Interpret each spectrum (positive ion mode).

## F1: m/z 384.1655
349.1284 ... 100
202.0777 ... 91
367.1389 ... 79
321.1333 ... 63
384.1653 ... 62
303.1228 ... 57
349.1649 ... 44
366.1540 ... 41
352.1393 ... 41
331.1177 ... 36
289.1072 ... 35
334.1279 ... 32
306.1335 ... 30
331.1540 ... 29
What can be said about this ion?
The ion is C18H26NO8+. Retention 4.5 min.
Peaks: 289.1072 C16H17O5+; 303.1228 C17H19O5+; 306.1335 C16H20NO5+; 321.1333 C17H21O6+; 331.1177 C18H19O6+; 334.1279 C17H20NO6+; 349.1284 C18H21O7+; 352.1393 C17H22NO7+; 366.1540 C18H24NO7+; 367.1389 C18H23O8+; 384.1653 precursor

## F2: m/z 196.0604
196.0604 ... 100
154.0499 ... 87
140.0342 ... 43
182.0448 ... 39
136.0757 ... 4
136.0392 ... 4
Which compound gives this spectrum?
Ion C9H10NO4+, likely [M+H]+ of C9H9NO4; structure open. Class: Pyridines and derivatives. Retention 4.4 min.
Structure candidates for C9H9NO4 [M+H]+, most likely first: COC(=O)c1cccc(C(=O)OC)n1 0.20; other 0.80
Peaks: 136.0392 C7H6NO2+; 140.0342 C6H6NO3+; 154.0499 C7H8NO3+; 182.0448 C8H8NO4+; 196.0604 precursor

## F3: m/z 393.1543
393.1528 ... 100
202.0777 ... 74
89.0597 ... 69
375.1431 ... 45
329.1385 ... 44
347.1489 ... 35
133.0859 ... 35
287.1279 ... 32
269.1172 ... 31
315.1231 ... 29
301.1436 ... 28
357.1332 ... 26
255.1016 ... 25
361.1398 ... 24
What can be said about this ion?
The ion is C20H25O8+. Retention 4.6 min.
Peaks: 89.0597 C4H9O2+; 133.0859 C6H13O3+; 255.1016 C16H15O3+; 269.1172 C17H17O3+; 287.1279 C17H19O4+; 301.1436 C18H21O4+; 315.1231 C18H19O5+; 329.1385 C19H21O5+; 347.1489 C19H23O6+; 357.1332 C20H21O6+; 375.1431 C20H23O7+; 393.1528 precursor

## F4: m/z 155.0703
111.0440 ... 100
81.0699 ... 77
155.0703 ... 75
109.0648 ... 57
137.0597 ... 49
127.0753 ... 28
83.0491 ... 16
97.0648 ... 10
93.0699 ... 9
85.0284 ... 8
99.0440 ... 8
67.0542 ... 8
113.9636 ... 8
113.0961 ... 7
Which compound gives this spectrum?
The ion is C8H11O3+. Retention 4.4 min.
Peaks: 67.0542 C5H7+; 81.0699 C6H9+; 83.0491 C5H7O+; 85.0284 C4H5O2+; 93.0699 C7H9+; 97.0648 C6H9O+; 99.0440 C5H7O2+; 109.0648 C7H9O+; 111.0440 C6H7O2+; 127.0753 C7H11O2+; 137.0597 C8H9O2+; 155.0703 precursor

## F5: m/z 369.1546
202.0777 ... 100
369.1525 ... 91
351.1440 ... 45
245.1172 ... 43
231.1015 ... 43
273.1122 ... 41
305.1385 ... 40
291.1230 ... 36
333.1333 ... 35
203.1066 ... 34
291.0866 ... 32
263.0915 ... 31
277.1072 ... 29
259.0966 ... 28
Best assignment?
Ion C18H25O8+, likely [M+H]+ of C18H24O8; structure open. Retention 4.6 min.
Peaks: 203.1066 C13H15O2+; 231.1015 C14H15O3+; 245.1172 C15H17O3+; 259.0966 C15H15O4+; 263.0915 C14H15O5+; 273.1122 C16H17O4+; 277.1072 C15H17O5+; 291.0866 C15H15O6+; 291.1230 C16H19O5+; 305.1385 C17H21O5+; 333.1333 C18H21O6+; 351.1440 C18H23O7+; 369.1525 precursor

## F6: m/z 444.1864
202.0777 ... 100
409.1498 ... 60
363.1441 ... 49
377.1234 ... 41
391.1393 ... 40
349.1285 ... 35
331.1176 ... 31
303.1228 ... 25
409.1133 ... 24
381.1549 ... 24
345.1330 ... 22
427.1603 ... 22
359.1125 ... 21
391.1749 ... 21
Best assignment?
The ion is C20H30NO10+. Retention 4.6 min.
Peaks: 303.1228 C17H19O5+; 331.1176 C18H19O6+; 345.1330 C19H21O6+; 349.1285 C18H21O7+; 359.1125 C19H19O7+; 363.1441 C19H23O7+; 377.1234 C19H21O8+; 381.1549 C19H25O8+; 391.1393 C20H23O8+; 409.1498 C20H25O9+; 427.1603 C20H27O10+

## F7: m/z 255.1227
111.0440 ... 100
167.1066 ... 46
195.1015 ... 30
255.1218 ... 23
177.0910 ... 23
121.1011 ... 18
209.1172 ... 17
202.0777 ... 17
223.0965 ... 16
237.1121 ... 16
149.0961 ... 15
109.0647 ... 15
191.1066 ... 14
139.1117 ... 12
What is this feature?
Ion C13H19O5+, likely [M+H]+ of C13H18O5; structure open. Retention 4.5 min.
Structure candidates for C13H18O5 [M+H]+, most likely first: CC(=O)C(CC(=O)O)C1=C(O)CC(C)(C)CC1=O 0.13; other 0.87
Peaks: 109.0647 C7H9O+; 111.0440 C6H7O2+; 139.1117 C9H15O+; 149.0961 C10H13O+; 167.1066 C10H15O2+; 177.0910 C11H13O2+; 191.1066 C12H15O2+; 195.1015 C11H15O3+; 209.1172 C12H17O3+; 223.0965 C12H15O4+; 237.1121 C13H17O4+; 255.1218 precursor

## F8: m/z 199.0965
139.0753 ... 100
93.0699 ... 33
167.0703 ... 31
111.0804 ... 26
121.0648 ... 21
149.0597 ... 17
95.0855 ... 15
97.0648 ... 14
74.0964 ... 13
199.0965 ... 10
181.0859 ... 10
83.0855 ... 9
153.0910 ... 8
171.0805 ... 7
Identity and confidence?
Ion C10H15O4+, likely [M+H]+ of C10H14O4; structure open. Retention 4.4 min.
Peaks: 83.0855 C6H11+; 93.0699 C7H9+; 95.0855 C7H11+; 97.0648 C6H9O+; 111.0804 C7H11O+; 121.0648 C8H9O+; 139.0753 C8H11O2+; 149.0597 C9H9O2+; 153.0910 C9H13O2+; 167.0703 C9H11O3+; 181.0859 C10H13O3+; 199.0965 precursor

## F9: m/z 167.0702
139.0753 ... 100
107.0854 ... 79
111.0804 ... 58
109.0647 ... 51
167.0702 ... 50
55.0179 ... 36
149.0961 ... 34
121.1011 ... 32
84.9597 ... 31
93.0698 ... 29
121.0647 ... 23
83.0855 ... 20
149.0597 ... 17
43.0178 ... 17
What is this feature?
The ion is C9H11O3+. Retention 4.4 min.
Peaks: 43.0178 C2H3O+; 55.0179 C3H3O+; 83.0855 C6H11+; 93.0698 C7H9+; 109.0647 C7H9O+; 111.0804 C7H11O+; 121.0647 C8H9O+; 139.0753 C8H11O2+; 149.0597 C9H9O2+; 167.0702 precursor

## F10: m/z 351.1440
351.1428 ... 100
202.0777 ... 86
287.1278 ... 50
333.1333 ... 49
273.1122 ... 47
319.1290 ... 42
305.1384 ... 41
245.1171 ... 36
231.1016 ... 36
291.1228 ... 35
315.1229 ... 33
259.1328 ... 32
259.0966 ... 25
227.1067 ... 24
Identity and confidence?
The ion is C18H23O7+. Retention 4.5 min.
Peaks: 227.1067 C15H15O2+; 231.1016 C14H15O3+; 245.1171 C15H17O3+; 259.0966 C15H15O4+; 259.1328 C16H19O3+; 273.1122 C16H17O4+; 287.1278 C17H19O4+; 291.1228 C16H19O5+; 305.1384 C17H21O5+; 315.1229 C18H19O5+; 333.1333 C18H21O6+; 351.1428 precursor

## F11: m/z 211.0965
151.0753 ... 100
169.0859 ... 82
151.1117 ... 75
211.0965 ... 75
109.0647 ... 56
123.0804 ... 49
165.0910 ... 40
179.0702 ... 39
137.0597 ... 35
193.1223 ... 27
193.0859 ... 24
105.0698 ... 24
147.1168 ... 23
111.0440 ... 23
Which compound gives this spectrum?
C11H15O4+ fits the precursor and fragments; [M+H]+ of C11H14O4. Structure not assigned. Retention 4.4 min.
Peaks: 105.0698 C8H9+; 109.0647 C7H9O+; 111.0440 C6H7O2+; 137.0597 C8H9O2+; 151.0753 C9H11O2+; 165.0910 C10H13O2+; 169.0859 C9H13O3+; 179.0702 C10H11O3+; 193.0859 C11H13O3+; 211.0965 precursor

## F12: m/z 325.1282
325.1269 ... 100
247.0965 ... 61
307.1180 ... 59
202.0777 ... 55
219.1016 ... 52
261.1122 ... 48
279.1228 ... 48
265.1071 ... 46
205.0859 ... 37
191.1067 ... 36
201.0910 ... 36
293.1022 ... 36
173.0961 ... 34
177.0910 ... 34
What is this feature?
Ion C16H21O7+, likely [M+H]+ of C16H20O7; structure open. Retention 4.5 min.
Peaks: 173.0961 C12H13O+; 177.0910 C11H13O2+; 191.1067 C12H15O2+; 201.0910 C13H13O2+; 205.0859 C12H13O3+; 219.1016 C13H15O3+; 247.0965 C14H15O4+; 261.1122 C15H17O4+; 265.1071 C14H17O5+; 279.1228 C15H19O5+; 293.1022 C15H17O6+; 307.1180 C16H19O6+; 325.1269 precursor

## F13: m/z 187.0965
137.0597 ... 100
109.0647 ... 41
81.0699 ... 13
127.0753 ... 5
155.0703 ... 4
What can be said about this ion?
The ion is C9H15O4+. Retention 4.4 min.
Peaks: 81.0699 C6H9+; 109.0647 C7H9O+; 127.0753 C7H11O2+; 137.0597 C8H9O2+; 155.0703 C8H11O3+

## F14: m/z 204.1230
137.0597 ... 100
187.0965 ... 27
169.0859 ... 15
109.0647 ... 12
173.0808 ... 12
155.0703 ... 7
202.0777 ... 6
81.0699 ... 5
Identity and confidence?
The ion is C9H18NO4+. Retention 4.5 min.
Peaks: 81.0699 C6H9+; 109.0647 C7H9O+; 137.0597 C8H9O2+; 155.0703 C8H11O3+; 169.0859 C9H13O3+; 173.0808 C8H13O4+; 187.0965 C9H15O4+

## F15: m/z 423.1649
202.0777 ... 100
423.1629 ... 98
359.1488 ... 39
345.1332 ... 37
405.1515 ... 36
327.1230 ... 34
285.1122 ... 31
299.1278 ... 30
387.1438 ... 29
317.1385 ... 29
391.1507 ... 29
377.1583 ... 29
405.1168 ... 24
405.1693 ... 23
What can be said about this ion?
Formula only (level 4): C21H26O9, [M+H]+. Retention 4.6 min.
Peaks: 285.1122 C17H17O4+; 299.1278 C18H19O4+; 317.1385 C18H21O5+; 327.1230 C19H19O5+; 345.1332 C19H21O6+; 359.1488 C20H23O6+; 377.1583 C20H25O7+; 387.1438 C21H23O7+; 423.1629 precursor

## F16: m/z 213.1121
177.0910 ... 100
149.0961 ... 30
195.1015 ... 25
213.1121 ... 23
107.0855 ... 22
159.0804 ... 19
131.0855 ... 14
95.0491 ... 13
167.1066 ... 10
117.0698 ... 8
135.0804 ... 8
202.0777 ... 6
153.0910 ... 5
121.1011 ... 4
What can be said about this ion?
Ion C11H17O4+, likely [M+H]+ of C11H16O4; structure open. Retention 4.4 min.
Peaks: 95.0491 C6H7O+; 107.0855 C8H11+; 117.0698 C9H9+; 131.0855 C10H11+; 135.0804 C9H11O+; 149.0961 C10H13O+; 153.0910 C9H13O2+; 159.0804 C11H11O+; 167.1066 C10H15O2+; 177.0910 C11H13O2+; 195.1015 C11H15O3+; 213.1121 precursor

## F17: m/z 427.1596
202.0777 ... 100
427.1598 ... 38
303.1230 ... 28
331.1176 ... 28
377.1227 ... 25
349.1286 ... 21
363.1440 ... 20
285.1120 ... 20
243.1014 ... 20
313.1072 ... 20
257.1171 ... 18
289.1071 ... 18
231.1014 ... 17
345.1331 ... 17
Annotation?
The ion is C20H27O10+. Retention 4.5 min.
Peaks: 231.1014 C14H15O3+; 243.1014 C15H15O3+; 257.1171 C16H17O3+; 285.1120 C17H17O4+; 289.1071 C16H17O5+; 303.1230 C17H19O5+; 313.1072 C18H17O5+; 331.1176 C18H19O6+; 345.1331 C19H21O6+; 349.1286 C18H21O7+; 363.1440 C19H23O7+; 377.1227 C19H21O8+; 427.1598 precursor

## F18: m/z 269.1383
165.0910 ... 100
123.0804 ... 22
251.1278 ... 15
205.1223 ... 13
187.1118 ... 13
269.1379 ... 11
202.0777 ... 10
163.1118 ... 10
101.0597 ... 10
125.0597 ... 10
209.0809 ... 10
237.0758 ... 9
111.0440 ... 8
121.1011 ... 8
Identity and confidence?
The ion is C14H21O5+. Retention 4.7 min.
Peaks: 101.0597 C5H9O2+; 111.0440 C6H7O2+; 125.0597 C7H9O2+; 163.1118 C11H15O+; 165.0910 C10H13O2+; 187.1118 C13H15O+; 205.1223 C13H17O2+; 209.0809 C11H13O4+; 251.1278 C14H19O4+; 269.1379 precursor

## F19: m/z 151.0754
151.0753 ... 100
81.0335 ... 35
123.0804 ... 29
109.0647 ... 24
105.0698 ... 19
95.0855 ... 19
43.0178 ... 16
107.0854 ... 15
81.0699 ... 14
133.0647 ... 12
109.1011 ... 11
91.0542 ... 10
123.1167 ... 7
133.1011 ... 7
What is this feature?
The ion is C9H11O2+. Retention 4.4 min.
Peaks: 43.0178 C2H3O+; 81.0335 C5H5O+; 81.0699 C6H9+; 91.0542 C7H7+; 95.0855 C7H11+; 105.0698 C8H9+; 107.0854 C8H11+; 109.0647 C7H9O+; 133.0647 C9H9O+; 151.0753 precursor

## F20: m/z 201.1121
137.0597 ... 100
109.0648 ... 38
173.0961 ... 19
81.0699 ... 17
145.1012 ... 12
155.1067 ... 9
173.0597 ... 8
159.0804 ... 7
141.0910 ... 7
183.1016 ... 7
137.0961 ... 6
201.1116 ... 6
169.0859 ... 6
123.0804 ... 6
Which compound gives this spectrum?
The ion is C10H17O4+. This ion alone may not settle the call. Retention 4.6 min.
Peaks: 81.0699 C6H9+; 109.0648 C7H9O+; 137.0597 C8H9O2+; 137.0961 C9H13O+; 141.0910 C8H13O2+; 155.1067 C9H15O2+; 169.0859 C9H13O3+; 183.1016 C10H15O3+; 201.1116 precursor

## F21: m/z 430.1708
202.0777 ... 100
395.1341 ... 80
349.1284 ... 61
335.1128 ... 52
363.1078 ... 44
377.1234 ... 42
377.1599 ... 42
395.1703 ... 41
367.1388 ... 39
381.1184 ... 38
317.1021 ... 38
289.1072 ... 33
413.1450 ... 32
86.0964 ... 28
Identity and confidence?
The ion is C19H28NO10+. Retention 4.5 min.
Peaks: 289.1072 C16H17O5+; 317.1021 C17H17O6+; 335.1128 C17H19O7+; 349.1284 C18H21O7+; 363.1078 C18H19O8+; 367.1388 C18H23O8+; 377.1234 C19H21O8+; 381.1184 C18H21O9+; 395.1341 C19H23O9+; 413.1450 C19H25O10+

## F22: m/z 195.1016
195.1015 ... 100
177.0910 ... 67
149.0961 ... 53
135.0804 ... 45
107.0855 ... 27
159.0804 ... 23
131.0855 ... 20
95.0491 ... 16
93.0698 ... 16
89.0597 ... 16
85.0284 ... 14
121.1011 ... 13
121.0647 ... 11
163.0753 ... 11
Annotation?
The ion is C11H15O3+. Retention 4.4 min.
Peaks: 85.0284 C4H5O2+; 93.0698 C7H9+; 95.0491 C6H7O+; 107.0855 C8H11+; 121.0647 C8H9O+; 131.0855 C10H11+; 135.0804 C9H11O+; 149.0961 C10H13O+; 159.0804 C11H11O+; 163.0753 C10H11O2+; 177.0910 C11H13O2+; 195.1015 precursor

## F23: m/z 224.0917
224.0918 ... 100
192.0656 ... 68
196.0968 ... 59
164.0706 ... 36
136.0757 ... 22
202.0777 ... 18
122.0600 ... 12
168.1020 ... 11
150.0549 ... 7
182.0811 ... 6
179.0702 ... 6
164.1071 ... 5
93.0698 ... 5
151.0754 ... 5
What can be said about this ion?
The ion is C11H14NO4+. Retention 4.4 min.
Peaks: 93.0698 C7H9+; 122.0600 C7H8NO+; 136.0757 C8H10NO+; 150.0549 C8H8NO2+; 151.0754 C9H11O2+; 164.0706 C9H10NO2+; 168.1020 C9H14NO2+; 179.0702 C10H11O3+; 182.0811 C9H12NO3+; 192.0656 C10H10NO3+; 196.0968 C10H14NO3+; 224.0918 precursor

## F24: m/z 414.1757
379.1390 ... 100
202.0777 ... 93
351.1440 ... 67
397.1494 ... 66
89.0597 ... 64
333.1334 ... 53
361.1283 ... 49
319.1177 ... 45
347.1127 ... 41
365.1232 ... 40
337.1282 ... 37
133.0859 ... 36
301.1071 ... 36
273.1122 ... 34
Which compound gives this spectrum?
The ion is C19H28NO9+. Retention 4.7 min.
Peaks: 89.0597 C4H9O2+; 133.0859 C6H13O3+; 273.1122 C16H17O4+; 301.1071 C17H17O5+; 319.1177 C17H19O6+; 333.1334 C18H21O6+; 337.1282 C17H21O7+; 347.1127 C18H19O7+; 351.1440 C18H23O7+; 361.1283 C19H21O7+; 365.1232 C18H21O8+; 379.1390 C19H23O8+; 397.1494 C19H25O9+

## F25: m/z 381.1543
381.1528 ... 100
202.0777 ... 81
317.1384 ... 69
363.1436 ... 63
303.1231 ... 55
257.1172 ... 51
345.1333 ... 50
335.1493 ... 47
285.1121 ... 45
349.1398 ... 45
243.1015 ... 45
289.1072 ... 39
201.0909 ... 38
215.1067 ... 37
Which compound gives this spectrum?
Ion C19H25O8+, likely [M+H]+ of C19H24O8; structure open. Retention 4.4 min.
Peaks: 201.0909 C13H13O2+; 215.1067 C14H15O2+; 243.1015 C15H15O3+; 257.1172 C16H17O3+; 285.1121 C17H17O4+; 289.1072 C16H17O5+; 303.1231 C17H19O5+; 317.1384 C18H21O5+; 335.1493 C18H23O6+; 345.1333 C19H21O6+; 363.1436 C19H23O7+; 381.1528 precursor

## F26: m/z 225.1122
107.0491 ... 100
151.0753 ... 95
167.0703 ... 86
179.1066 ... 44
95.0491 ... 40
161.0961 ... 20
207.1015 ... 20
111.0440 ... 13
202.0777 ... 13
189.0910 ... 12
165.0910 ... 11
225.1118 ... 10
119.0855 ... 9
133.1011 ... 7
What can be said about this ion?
The ion is C12H17O4+. Retention 4.4 min.
Peaks: 95.0491 C6H7O+; 107.0491 C7H7O+; 111.0440 C6H7O2+; 119.0855 C9H11+; 133.1011 C10H13+; 151.0753 C9H11O2+; 161.0961 C11H13O+; 165.0910 C10H13O2+; 167.0703 C9H11O3+; 179.1066 C11H15O2+; 189.0910 C12H13O2+; 207.1015 C12H15O3+; 225.1118 precursor

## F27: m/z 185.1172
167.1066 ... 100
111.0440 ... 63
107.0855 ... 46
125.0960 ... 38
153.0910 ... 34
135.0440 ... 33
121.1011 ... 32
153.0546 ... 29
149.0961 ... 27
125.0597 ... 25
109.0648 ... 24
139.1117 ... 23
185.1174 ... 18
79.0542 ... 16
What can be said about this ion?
The ion is C10H17O3+. Retention 4.5 min.
Peaks: 79.0542 C6H7+; 107.0855 C8H11+; 109.0648 C7H9O+; 111.0440 C6H7O2+; 125.0597 C7H9O2+; 125.0960 C8H13O+; 139.1117 C9H15O+; 149.0961 C10H13O+; 153.0910 C9H13O2+; 167.1066 C10H15O2+; 185.1174 precursor

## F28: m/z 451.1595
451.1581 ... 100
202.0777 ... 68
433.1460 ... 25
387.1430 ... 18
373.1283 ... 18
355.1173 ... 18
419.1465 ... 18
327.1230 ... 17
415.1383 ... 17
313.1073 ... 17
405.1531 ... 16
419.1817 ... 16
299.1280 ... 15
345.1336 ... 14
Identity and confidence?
The ion is C22H27O10+. Retention 4.6 min.
Peaks: 299.1280 C18H19O4+; 313.1073 C18H17O5+; 327.1230 C19H19O5+; 345.1336 C19H21O6+; 355.1173 C20H19O6+; 373.1283 C20H21O7+; 387.1430 C21H23O7+; 405.1531 C21H25O8+; 415.1383 C22H23O8+; 451.1581 precursor

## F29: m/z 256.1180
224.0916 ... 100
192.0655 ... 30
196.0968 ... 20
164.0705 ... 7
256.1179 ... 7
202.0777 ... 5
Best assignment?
Ion C12H18NO5+, likely [M+H]+ of C12H17NO5; structure open. Retention 4.4 min.
Structure candidates for C12H17NO5 [M+H]+, most likely first: COC(=O)CCC1(C)C=C(CC(=O)OC)NC1=O 0.08; COC(=O)C=C1CNC(=O)C1(C)CCC(=O)OC 0.06; COC(=O)CCC1C(=O)NC2(C)OC(=O)CC12C 0.04; other 0.82
Peaks: 164.0705 C9H10NO2+; 192.0655 C10H10NO3+; 196.0968 C10H14NO3+; 224.0916 C11H14NO4+; 256.1179 precursor

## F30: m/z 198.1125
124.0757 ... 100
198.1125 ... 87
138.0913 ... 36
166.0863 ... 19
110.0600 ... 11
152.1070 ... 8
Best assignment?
Ion C10H16NO3+, likely [M+H]+ of C10H15NO3; structure open. Retention 4.6 min.
Peaks: 110.0600 C6H8NO+; 124.0757 C7H10NO+; 138.0913 C8H12NO+; 152.1070 C9H14NO+; 166.0863 C9H12NO2+; 198.1125 precursor

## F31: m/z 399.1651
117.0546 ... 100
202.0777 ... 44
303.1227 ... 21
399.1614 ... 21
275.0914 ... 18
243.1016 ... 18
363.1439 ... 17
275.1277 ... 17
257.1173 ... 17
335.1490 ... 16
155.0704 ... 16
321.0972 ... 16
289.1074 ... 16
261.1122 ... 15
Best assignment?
Ion C19H27O9+, likely [M+H]+ of C19H26O9; structure open. Retention 4.7 min.
Peaks: 117.0546 C5H9O3+; 155.0704 C8H11O3+; 257.1173 C16H17O3+; 261.1122 C15H17O4+; 275.1277 C16H19O4+; 289.1074 C16H17O5+; 303.1227 C17H19O5+; 321.0972 C16H17O7+; 335.1490 C18H23O6+; 363.1439 C19H23O7+; 399.1614 precursor

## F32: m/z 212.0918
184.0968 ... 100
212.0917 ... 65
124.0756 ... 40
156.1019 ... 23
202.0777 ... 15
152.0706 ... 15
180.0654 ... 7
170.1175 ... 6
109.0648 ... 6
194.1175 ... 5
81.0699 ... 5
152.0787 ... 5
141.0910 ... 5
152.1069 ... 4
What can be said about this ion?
The ion is C10H14NO4+. Retention 4.5 min.
Peaks: 81.0699 C6H9+; 109.0648 C7H9O+; 124.0756 C7H10NO+; 141.0910 C8H13O2+; 152.0706 C8H10NO2+; 156.1019 C8H14NO2+; 180.0654 C9H10NO3+; 184.0968 C9H14NO3+; 212.0917 precursor

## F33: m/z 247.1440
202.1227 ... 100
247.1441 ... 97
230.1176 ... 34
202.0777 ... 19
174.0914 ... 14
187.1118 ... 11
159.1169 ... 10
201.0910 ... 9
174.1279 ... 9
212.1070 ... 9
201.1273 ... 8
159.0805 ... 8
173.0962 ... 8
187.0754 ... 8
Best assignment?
The ion is C14H19N2O2+. Retention 4.6 min.
Peaks: 159.0805 C11H11O+; 159.1169 C12H15+; 173.0962 C12H13O+; 174.0914 C11H12NO+; 174.1279 C12H16N+; 187.0754 C12H11O2+; 187.1118 C13H15O+; 201.0910 C13H13O2+; 202.1227 C13H16NO+; 212.1070 C14H14NO+; 230.1176 C14H16NO2+; 247.1441 precursor

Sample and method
Instrument: Orbitrap Exploris 120
Preparation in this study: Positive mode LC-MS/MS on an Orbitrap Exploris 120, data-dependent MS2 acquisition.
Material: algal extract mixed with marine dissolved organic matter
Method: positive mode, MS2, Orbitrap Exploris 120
Title: DOM Interlab LCMS Study - Lab 19
